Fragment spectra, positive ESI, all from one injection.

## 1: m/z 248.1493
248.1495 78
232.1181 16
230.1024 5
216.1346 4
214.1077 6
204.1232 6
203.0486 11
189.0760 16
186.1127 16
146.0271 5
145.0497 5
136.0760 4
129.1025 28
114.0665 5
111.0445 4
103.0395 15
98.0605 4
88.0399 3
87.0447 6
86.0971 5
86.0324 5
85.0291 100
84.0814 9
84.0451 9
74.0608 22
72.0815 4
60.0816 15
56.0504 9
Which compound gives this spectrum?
CAR 4:0;O, C11H21NO5, [M+H]+; acylcarnitine by its class-specific fragments. RT 20 s.
Peak formulas, by exact mass: 248.1495: precursor; 232.1181: C10H18NO5+ (loss of CH4); 214.1077: C10H16NO4+ (loss of CH6O); 204.1232: C9H18NO4+ (loss of C2H4O); 189.0760: C8H13O5+ (loss of C3H9N); 186.1127: C9H16NO3+ (loss of C2H6O2); 145.0497: C6H9O4+; 136.0760: C8H10NO+; 111.0445: C6H7O2+; 103.0395: C4H7O3+; 98.0605: C5H8NO+; 87.0447: C4H7O2+; 86.0971: C5H12N+; 85.0291: C4H5O2+; 84.0814: C5H10N+; 84.0451: C4H6NO+; 74.0608: C3H8NO+; 72.0815: C4H10N+; 60.0816: C3H10N+; 56.0504: C3H6N+

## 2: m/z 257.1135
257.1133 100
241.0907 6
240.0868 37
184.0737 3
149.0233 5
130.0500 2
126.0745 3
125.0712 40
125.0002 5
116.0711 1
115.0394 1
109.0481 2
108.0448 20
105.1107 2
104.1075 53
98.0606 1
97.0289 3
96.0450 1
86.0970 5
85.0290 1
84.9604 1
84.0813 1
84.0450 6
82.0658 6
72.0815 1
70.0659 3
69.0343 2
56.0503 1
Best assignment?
The ion is C11H17N2O5+. RT 21 s.
Peak formulas, by exact mass: 257.1133: precursor; 240.0868: C11H14NO5+ (loss of NH3); 149.0233: C8H5O3+; 130.0500: C5H8NO3+; 125.0712: C6H9N2O+; 108.0448: C6H6NO+; 104.1075: C5H14NO+; 97.0289: C5H5O2+; 86.0970: C5H12N+; 84.0450: C4H6NO+; 82.0658: C5H8N+; 70.0659: C4H8N+; 69.0343: C4H5O+

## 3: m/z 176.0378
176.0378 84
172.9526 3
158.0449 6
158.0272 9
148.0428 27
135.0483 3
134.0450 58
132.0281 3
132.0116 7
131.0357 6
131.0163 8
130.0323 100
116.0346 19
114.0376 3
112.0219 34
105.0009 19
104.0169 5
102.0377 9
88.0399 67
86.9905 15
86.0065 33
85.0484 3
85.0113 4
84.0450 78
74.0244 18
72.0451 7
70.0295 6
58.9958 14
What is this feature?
Ion formula probably C6H10NO3S+. Likely class: Carboxylic acids and derivatives. RT 22 s.
Peak formulas, by exact mass: 176.0378: precursor; 158.0272: C6H8NO2S+ (loss of H2O); 148.0428: C5H10NO2S+ (loss of CO); 132.0116: C4H6NO2S+ (loss of C2H4O); 131.0163: C5H7O2S+ (loss of CH3NO); 130.0323: C5H8NOS+ (loss of CH2O2); 116.0346: C4H6NO3+ (loss of C2H4S); 112.0219: C5H6NS+ (loss of CH2O2 + H2O); 105.0009: C3H5O2S+ (loss of C3H5NO); 104.0169: C3H6NOS+ (loss of C3H4O2); 102.0377: C4H8NS+ (loss of C2H2O3); 88.0399: C3H6NO2+ (loss of C3H4OS); 86.9905: C3H3OS+ (loss of C3H7NO2); 86.0065: C3H4NS+ (loss of C3H6O3); 84.0450: C4H6NO+ (loss of C2H4O2S); 74.0244: C2H4NO2+; 72.0451: C3H6NO+; 70.0295: C3H4NO+; 58.9958: C2H3S+

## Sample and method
Sample origin: Homo sapiens
Mass spectrometer: Q Exactive
Study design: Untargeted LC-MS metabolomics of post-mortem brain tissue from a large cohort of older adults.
Material: brain tissue
Title: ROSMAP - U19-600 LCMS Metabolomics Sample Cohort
Tags: brain
